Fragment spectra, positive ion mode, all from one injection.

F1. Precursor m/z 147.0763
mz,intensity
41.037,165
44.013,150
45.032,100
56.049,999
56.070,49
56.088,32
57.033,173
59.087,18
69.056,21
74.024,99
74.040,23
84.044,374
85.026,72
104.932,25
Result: Formula C5H10N2O3, ion [M+H]+. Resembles Glutamine (NC(CCC(=N)O)C(=O)O) but not peak for peak; possibly an isomer. Compound class: Carboxylic acids and derivatives. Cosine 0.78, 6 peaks. Observed at 0.6 min.
Fragment ions: m/z 41.037 C3H5+; m/z 44.013 CH2NO+; m/z 56.049 C3H6N+ loss of C2H5NO3; m/z 57.033 C3H5O+ loss of C2H6N2O2; m/z 84.044 C4H6NO+ loss of CH5NO2

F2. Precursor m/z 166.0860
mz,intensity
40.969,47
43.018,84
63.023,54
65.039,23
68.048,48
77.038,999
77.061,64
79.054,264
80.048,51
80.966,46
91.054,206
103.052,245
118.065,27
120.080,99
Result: Composition C9H12NO2+; not identified further. Observed at 0.6 min.
Fragment ions: m/z 43.018 C2H3O+; m/z 63.023 C5H3+; m/z 68.048 C4H6N+ loss of C5H6O2; m/z 77.038 C6H5+ loss of C3H7NO2; m/z 79.054 C6H7+ loss of C3H5NO2; m/z 91.054 C7H7+ loss of C2H5NO2; m/z 120.080 C8H10N+ loss of CH2O2

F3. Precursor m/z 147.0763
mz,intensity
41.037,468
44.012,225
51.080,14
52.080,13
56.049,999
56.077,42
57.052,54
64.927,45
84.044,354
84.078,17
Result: C5H10N2O3, seen as [M+H]+. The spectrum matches Glutamine, N=C(O)CCC(N)C(=O)O (MSI level 2). (Carboxylic acids and derivatives). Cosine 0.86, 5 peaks. Observed at 0.7 min.
Fragment ions: m/z 41.037 C3H5+; m/z 44.012 CH2NO+; m/z 56.049 C3H6N+ loss of C2H5NO3; m/z 84.044 C4H6NO+ loss of CH5NO2

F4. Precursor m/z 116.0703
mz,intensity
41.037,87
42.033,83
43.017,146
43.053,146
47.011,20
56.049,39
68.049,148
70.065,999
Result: Putatively Proline (C5H9NO2, [M+H]+): O=C(O)C1CCCN1. Class: Carboxylic acids and derivatives. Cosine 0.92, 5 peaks. Observed at 0.7 min.
Fragment ions: m/z 42.033 C2H4N+ loss of C3H6O2; m/z 43.053 C3H7+ loss of C2H3NO2; m/z 68.049 C4H6N+ loss of CH4O2; m/z 70.065 C4H8N+ pyrrolinium (proline/pyrrolidine immonium)

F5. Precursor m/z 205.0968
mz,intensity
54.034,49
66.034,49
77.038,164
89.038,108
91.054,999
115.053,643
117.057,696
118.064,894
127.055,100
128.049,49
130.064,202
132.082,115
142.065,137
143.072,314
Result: Ion C11H13N2O2+, likely [M+H]+ of C11H12N2O2; structure open. Observed at 0.7 min.
Ranked candidates for C11H12N2O2 [M+H]+: Tryptophan, NC(Cc1c[nH]c2ccccc12)C(=O)O: 0.30; something else: 0.70
Fragment ions: m/z 54.034 C3H4N+; m/z 66.034 C4H4N+; m/z 77.038 C6H5+; m/z 89.038 C7H5+; m/z 91.054 C7H7+; m/z 115.053 C9H7+ loss of C2H6N2O2; m/z 117.057 C8H7N+•; m/z 118.064 C8H8N+ loss of C3H5NO2; m/z 127.055 C10H7+ loss of CH6N2O2; m/z 128.049 C9H6N+ loss of C2H7NO2; m/z 130.064 C9H8N+ loss of C2H5NO2; m/z 142.065 C10H8N+ loss of CH5NO2; m/z 143.072 C10H9N+•

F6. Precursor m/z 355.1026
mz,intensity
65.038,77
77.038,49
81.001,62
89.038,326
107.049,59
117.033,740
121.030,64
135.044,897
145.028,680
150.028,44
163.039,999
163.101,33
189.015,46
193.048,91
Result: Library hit: Chlorogenic Acid; C16H18O9; [M+H]+; O=C(C=Cc1ccc(O)c(O)c1)OC1CC(O)(C(=O)O)CC(O)C1O. The isomer Cryptochlorogenic acid (O=C(C=Cc1ccc(O)c(O)c1)OC1C(O)CC(O)(C(=O)O)CC1O) fits about as well. Compound class: Organic oxygen compounds / Organooxygen compounds. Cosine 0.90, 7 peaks. Observed at 0.9 min.
Fragment ions: m/z 65.038 C5H5+; m/z 77.038 C6H5+; m/z 89.038 C7H5+; m/z 107.049 C7H7O+; m/z 117.033 C8H5O+; m/z 135.044 C8H7O2+; m/z 145.028 C9H5O2+; m/z 163.039 C9H7O3+

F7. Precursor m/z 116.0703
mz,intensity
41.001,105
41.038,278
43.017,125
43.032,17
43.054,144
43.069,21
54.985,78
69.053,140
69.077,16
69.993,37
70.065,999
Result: Ion C5H10NO2+, likely [M+H]+ of C5H9NO2; structure open. Likely class: Carboxylic acids and derivatives. Observed at 0.9 min.
Ranked candidates for C5H9NO2 [M+H]+: Proline, O=C(O)C1CCCN1: 0.43; 2-(prop-1-enylamino)acetic acid, CC=CNCC(=O)O: 0.11; something else: 0.46
Fragment ions: m/z 41.001 C2HO+ loss of C3H9NO; m/z 41.038 C3H5+ loss of C2H5NO2; m/z 43.017 C2H3O+ loss of C3H7NO; m/z 43.054 C3H7+ loss of C2H3NO2; m/z 70.065 C4H8N+ loss of CH2O2

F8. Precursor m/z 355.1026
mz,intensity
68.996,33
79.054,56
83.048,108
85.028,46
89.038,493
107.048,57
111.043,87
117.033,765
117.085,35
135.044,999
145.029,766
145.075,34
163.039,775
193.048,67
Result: [M+H]+ of Chlorogenic Acid (C16H18O9); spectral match. O=C(C=Cc1ccc(O)c(O)c1)OC1CC(O)(C(=O)O)CC(O)C1O The isomer Cryptochlorogenic acid (O=C(C=Cc1ccc(O)c(O)c1)OC1C(O)CC(O)(C(=O)O)CC1O) fits about as well. Compound class: Organic oxygen compounds / Organooxygen compounds. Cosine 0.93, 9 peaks. Observed at 0.9 min.
Fragment ions: m/z 79.054 C6H7+; m/z 83.048 C5H7O+; m/z 85.028 C4H5O2+; m/z 89.038 C7H5+; m/z 107.048 C7H7O+; m/z 111.043 C6H7O2+; m/z 117.033 C8H5O+; m/z 135.044 C8H7O2+; m/z 145.029 C9H5O2+; m/z 163.039 C9H7O3+

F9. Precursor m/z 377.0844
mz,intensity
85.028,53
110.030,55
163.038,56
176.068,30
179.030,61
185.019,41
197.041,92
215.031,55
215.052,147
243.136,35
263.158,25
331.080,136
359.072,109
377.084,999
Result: C16H18O9, [M+Na]+: Chlorogenic Acid or an isomer (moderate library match). O=C(C=Cc1ccc(O)c(O)c1)OC1CC(O)(C(=O)O)CC(O)C1O. Compound class: Organic oxygen compounds > Organooxygen compounds. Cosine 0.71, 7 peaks. Observed at 1.0 min.
Fragment ions: m/z 163.038 C9H7O3+; m/z 185.019 C9H6NaO3+; m/z 197.041 C7H10NaO5+; m/z 215.052 C7H12NaO6+; m/z 331.080 C15H16NaO7+ loss of CH2O2; m/z 359.072 C16H16NaO8+ loss of H2O; m/z 377.084 C16H18NaO9+ (precursor)

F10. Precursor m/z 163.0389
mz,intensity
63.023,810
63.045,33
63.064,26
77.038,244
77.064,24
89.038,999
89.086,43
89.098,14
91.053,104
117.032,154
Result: Composition C9H7O3+; not identified further. Observed at 1.0 min.
Fragment ions: m/z 63.023 C5H3+; m/z 77.038 C6H5+ loss of C3H2O3; m/z 89.038 C7H5+ loss of C2H2O3; m/z 91.053 C7H7+ loss of C2O3; m/z 117.032 C8H5O+ loss of CH2O2

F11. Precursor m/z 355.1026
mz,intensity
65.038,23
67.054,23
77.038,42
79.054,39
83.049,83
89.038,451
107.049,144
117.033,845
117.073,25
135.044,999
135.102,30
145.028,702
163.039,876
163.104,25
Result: C16H18O9, seen as [M+H]+. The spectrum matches Chlorogenic Acid, O=C(C=Cc1ccc(O)c(O)c1)OC1CC(O)(C(=O)O)CC(O)C1O (MSI level 2). The isomer Cryptochlorogenic acid (O=C(C=Cc1ccc(O)c(O)c1)OC1C(O)CC(O)(C(=O)O)CC1O) fits about as well. Class: Organic oxygen compounds > Organooxygen compounds. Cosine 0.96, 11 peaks. Observed at 1.1 min.
Fragment ions: m/z 65.038 C5H5+; m/z 67.054 C5H7+; m/z 77.038 C6H5+; m/z 79.054 C6H7+; m/z 83.049 C5H7O+; m/z 89.038 C7H5+; m/z 107.049 C7H7O+; m/z 117.033 C8H5O+; m/z 135.044 C8H7O2+; m/z 145.028 C9H5O2+; m/z 163.039 C9H7O3+

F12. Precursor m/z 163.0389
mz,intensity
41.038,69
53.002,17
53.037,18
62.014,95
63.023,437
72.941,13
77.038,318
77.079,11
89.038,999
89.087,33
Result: Composition C9H7O3+; not identified further. Possibly formed in the source. Observed at 1.1 min.
Fragment ions: m/z 63.023 C5H3+; m/z 77.038 C6H5+ loss of C3H2O3; m/z 89.038 C7H5+ loss of C2H2O3

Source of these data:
Organism: Thapsia garganica
Preparation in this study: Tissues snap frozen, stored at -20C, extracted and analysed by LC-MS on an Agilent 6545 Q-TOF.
Project: Thapsia Chemical Defense
Tags: Thapsia, Chemical defense, Thapsigargin, Nortrilobolide
